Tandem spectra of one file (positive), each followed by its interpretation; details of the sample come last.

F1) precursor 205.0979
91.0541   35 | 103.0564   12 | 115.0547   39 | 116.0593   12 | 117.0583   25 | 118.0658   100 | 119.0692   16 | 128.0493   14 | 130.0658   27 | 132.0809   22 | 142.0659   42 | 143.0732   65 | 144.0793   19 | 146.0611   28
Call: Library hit: Tryptophan; C11H12N2O2; [M+H]+; NC(Cc1c[nH]c2ccccc12)C(=O)O. Class: Organoheterocyclic compounds / Indoles and derivatives. Observed at 49 s.
Annotated peaks: 142.0659 C10H8N+ (loss of CH5NO2) | 132.0809 C9H10N+ (loss of C2H3NO2) | 130.0658 C9H8N+ indolylmethyl (quinolinium) | 128.0493 C9H6N+ (loss of C2H7NO2) | 118.0658 C8H8N+ (loss of C3H5NO2) | 115.0547 C9H7+ (loss of C2H6N2O2) | 91.0541 C7H7+ (loss of C4H6N2O2)

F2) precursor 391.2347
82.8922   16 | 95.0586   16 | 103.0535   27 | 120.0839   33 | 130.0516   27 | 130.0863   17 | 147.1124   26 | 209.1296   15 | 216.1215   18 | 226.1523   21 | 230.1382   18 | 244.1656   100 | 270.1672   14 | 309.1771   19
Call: Unknown. Observed at 136 s.

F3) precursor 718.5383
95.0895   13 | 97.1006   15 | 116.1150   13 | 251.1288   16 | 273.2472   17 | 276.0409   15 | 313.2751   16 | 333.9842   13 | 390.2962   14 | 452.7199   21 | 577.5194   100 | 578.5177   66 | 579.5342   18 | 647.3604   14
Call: Level 3: PE 34:1 | C39H76NO8P | [M+H]+. Observed at 445 s.
Annotated peaks: 579.5342 C37H71O4+ (loss of C2H6NO4P) | 577.5194 C37H69O4+ (loss of C2H8NO4P) | 251.1288 C14H19O4+ | 97.1006 C7H13+

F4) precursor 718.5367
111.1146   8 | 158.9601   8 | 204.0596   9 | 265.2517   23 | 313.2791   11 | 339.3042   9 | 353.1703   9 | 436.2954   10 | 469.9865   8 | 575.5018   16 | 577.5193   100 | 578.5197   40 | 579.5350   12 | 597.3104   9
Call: phosphatidylethanolamine; PE 34:1; C39H76NO8P; [M+H]+. Observed at 474 s.
Annotated peaks: 579.5350 C37H71O4+ (loss of C2H6NO4P) | 577.5193 C37H69O4+ (loss of C2H8NO4P) | 575.5018 C37H67O4+ (loss of C2H10NO4P) | 353.1703 C15H30O7P+ | 339.3042 C25H39+ | 265.2517 C18H33O+

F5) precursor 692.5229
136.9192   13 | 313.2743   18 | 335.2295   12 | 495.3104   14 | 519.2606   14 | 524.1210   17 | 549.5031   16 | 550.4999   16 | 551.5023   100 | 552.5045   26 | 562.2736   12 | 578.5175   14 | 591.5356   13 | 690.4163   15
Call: Fragments are those of a phosphatidylethanolamine. Mass fits PE 32:0, C37H74NO8P, as [M+H]+. Only the total of carbons and double bonds is known. Observed at 507 s.
Annotated peaks: 551.5023 C35H67O4+ (loss of C2H8NO4P) | 495.3104 C24H48O8P+ (loss of C13H27N) | 313.2743 C19H37O3+

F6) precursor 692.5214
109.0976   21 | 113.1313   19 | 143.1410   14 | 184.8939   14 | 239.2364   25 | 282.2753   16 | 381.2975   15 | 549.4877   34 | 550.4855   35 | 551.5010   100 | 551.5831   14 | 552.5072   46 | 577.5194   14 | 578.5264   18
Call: PE 32:0, C37H74NO8P, [M+H]+; phosphatidylethanolamine by its class-specific fragments. Observed at 549 s.
Annotated peaks: 578.5264 C33H73NO4P+ (loss of C4H2O4) | 551.5010 C35H67O4+ (loss of C2H8NO4P) | 549.4877 C35H65O4+ (loss of C2H10NO4P) | 381.2975 C23H41O4+ | 239.2364 C16H31O+ | 113.1313 C8H17+

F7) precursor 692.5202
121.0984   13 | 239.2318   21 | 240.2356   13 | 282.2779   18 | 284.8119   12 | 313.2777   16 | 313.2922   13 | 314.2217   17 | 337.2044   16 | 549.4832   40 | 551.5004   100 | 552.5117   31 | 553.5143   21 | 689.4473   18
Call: phosphatidylethanolamine; PE 32:0; C37H74NO8P; [M+H]+. Observed at 578 s.
Annotated peaks: 553.5143 C35H69O4+ (loss of C2H6NO4P) | 551.5004 C35H67O4+ (loss of C2H8NO4P) | 549.4832 C35H65O4+ (loss of C2H10NO4P) | 282.2779 C18H36NO+

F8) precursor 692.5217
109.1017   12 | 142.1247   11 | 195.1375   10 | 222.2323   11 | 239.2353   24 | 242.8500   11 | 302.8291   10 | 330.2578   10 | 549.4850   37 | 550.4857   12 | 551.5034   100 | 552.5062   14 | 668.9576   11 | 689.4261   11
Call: phosphatidylethanolamine; PE 32:0; C37H74NO8P; [M+H]+. Only the total of carbons and double bonds is known. Observed at 581 s.
Annotated peaks: 551.5034 C35H67O4+ (loss of C2H8NO4P) | 549.4850 C35H65O4+ (loss of C2H10NO4P) | 239.2353 C16H31O+ | 195.1375 C12H19O2+ | 109.1017 C8H13+

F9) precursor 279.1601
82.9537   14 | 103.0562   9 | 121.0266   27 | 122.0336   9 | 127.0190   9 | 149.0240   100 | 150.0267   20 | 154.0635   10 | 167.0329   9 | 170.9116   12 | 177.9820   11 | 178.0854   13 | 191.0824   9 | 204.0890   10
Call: Ion C16H23O4+, likely [M+H]+ of C16H22O4; structure open. Class: Benzene and substituted derivatives. (p = 0.94). Observed at 589 s.
Annotated peaks: 167.0329 C8H7O4+ (loss of C8H16) | 149.0240 C8H5O3+ (loss of C8H18O) | 121.0266 C7H5O2+ (loss of C9H18O2)
Possible structures for C16H22O4 [M+H]+ (probability): Diisobutyl phthalate, CC(C)COC(=O)c1ccccc1C(=O)OCC(C)C 0.09 | di-sec-butyl phthalate, CCC(C)OC(=O)c1ccccc1C(=O)OC(C)CC 0.03 | other 0.88

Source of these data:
Study organism: Homo sapiens
MS platform: maXis
Study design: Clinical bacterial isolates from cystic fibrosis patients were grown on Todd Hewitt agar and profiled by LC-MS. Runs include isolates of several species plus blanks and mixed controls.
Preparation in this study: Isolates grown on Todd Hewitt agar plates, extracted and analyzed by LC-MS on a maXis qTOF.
Sample: material: clinical isolate from cystic fibrosis patient; medium: Todd Hewitt agar
Dataset: CF Strains Todd Hewitt Agar
